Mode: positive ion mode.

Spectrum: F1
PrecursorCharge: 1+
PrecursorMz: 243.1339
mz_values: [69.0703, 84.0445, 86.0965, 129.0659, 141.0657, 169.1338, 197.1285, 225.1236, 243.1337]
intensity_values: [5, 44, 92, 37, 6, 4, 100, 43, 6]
annotation: ["C5H9+ (loss of C6H10N2O4)", "C4H6NO+ (loss of C7H13NO3)", "C5H12N+ (loss of C6H7NO4)", "C5H9N2O2+ (loss of C6H10O2)", "C6H9N2O2+ (loss of C5H10O2)", "C9H17N2O+ (loss of C2H2O3)", "C10H17N2O2+ (loss of CH2O2)", "C11H17N2O3+ (loss of H2O)", "C11H19N2O4+ precursor"]
ID: Composition C11H19N2O4+; not identified further. Estimated probability 1.00. Observed at 2.7 min.

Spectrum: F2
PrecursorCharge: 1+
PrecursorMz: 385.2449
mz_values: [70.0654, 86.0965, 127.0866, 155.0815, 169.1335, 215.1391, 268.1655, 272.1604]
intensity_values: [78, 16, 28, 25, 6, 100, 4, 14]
annotation: ["C4H8N+", "C5H12N+", "C6H11N2O+", "C7H11N2O2+", "C9H17N2O+", "C10H19N2O3+ (loss of C8H14N2O2)", null, "C12H22N3O4+ (loss of C6H11NO)"]
ID: C18H33N4O5+; most likely C18H32N4O5 as [M+H]+. No structure assigned. Estimated probability 0.99. Observed at 2.7 min.
Chance of each structure for C18H32N4O5 [M+H]+: 0.11 CC(C)CC(N)C(=O)NCC(=O)N1CCCC1C(=O)NC(C(=O)O)C(C)C (in silico); 0.09 CCC(C)C(N)C(=O)NCC(=O)N1CCCC1C(=O)NC(C(=O)O)C(C)C (in silico); 0.80 none of these

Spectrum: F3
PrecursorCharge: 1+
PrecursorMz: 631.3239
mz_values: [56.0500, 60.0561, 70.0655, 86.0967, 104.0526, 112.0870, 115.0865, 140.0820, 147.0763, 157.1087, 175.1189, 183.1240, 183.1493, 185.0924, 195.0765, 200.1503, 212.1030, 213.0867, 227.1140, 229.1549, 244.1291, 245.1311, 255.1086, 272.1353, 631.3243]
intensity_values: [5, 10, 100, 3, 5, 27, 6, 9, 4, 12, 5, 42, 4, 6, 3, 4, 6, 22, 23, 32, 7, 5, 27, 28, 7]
annotation: ["C3H6N+", null, "C4H8N+", null, "C4H10NS+", "C5H10N3+", "C5H11N2O+", "C6H10N3O+", null, "C6H13N4O+", "C6H15N4O2+", "C8H15N4O+", "C10H19N2O+", null, null, "C8H18N5O+", "C9H14N3O3+", null, "C9H15N4O3+", "C11H21N2O3+", "C10H18N3O4+", null, "C10H15N4O4+", "C10H18N5O4+", "C26H47N8O8S+ precursor"]
ID: Composition C26H47N8O8S+; not identified further. Estimated probability 0.97. Observed at 2.7 min.

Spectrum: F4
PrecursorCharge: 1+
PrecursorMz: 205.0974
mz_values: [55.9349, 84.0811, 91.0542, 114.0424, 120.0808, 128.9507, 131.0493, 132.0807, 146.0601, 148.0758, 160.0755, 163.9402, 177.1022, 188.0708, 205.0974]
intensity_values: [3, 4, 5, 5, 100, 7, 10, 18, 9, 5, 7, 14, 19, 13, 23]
annotation: [null, "C5H10N+ (loss of C6H3NO2)", "C7H7+ (loss of C4H6N2O2)", null, "C8H10N+ (loss of C3H3NO2)", null, "C9H7O+ (loss of C2H6N2O)", "C9H10N+ (loss of C2H3NO2)", "C9H8NO+ (loss of C2H5NO)", "C9H10NO+ (loss of C2H3NO)", "C10H10NO+ (loss of CH3NO)", null, "C10H13N2O+ (loss of CO)", "C11H10NO2+ (loss of NH3)", "C11H13N2O2+ precursor"]
ID: Composition C11H13N2O2+; not identified further. Estimated probability 1.00. Observed at 2.7 min.

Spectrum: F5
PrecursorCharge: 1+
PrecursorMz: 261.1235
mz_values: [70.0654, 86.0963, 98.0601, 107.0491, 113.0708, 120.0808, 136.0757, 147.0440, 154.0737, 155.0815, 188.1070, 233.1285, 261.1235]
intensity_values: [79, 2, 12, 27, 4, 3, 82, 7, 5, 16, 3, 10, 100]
annotation: ["C4H8N+ pyrrolinium (proline/pyrrolidine immonium)", null, "C5H8NO+ (loss of C9H9NO2)", "C7H7O+ hydroxybenzyl", "C5H9N2O+ (loss of C9H8O2)", null, "C8H10NO+ tyrosine immonium", "C9H7O2+ (loss of C5H10N2O)", null, "C7H11N2O2+ (piece *C1N=C(O)C2CCCN2C1=O)", "C12H14NO+ (loss of C2H3NO2)", "C13H17N2O2+ (loss of CO)", "C14H17N2O3+ precursor"]
ID: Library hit: cyclo(tyrosyl-prolyl); C14H16N2O3; [M+H]+; O=C1C(Cc2ccc(O)cc2)N=C(O)C2CCCN12. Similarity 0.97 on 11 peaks. Observed at 2.7 min.

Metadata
Species: Bacteroides thetaiotaomicron
MS platform: Q Exactive
Preparation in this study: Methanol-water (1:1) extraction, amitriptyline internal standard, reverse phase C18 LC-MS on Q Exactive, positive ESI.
Sample metadata: method: C18 reverse phase, positive ESI, Q Exactive; treatment: IQ; medium: diluted BHI; setting: anaerobic; time: 12 h; strain: VPI-5482; dose: 20 uL; extract: methanol-water (1:1); material: culture supernatant
Project: Bacteroides thetaiotaomicron
MassIVE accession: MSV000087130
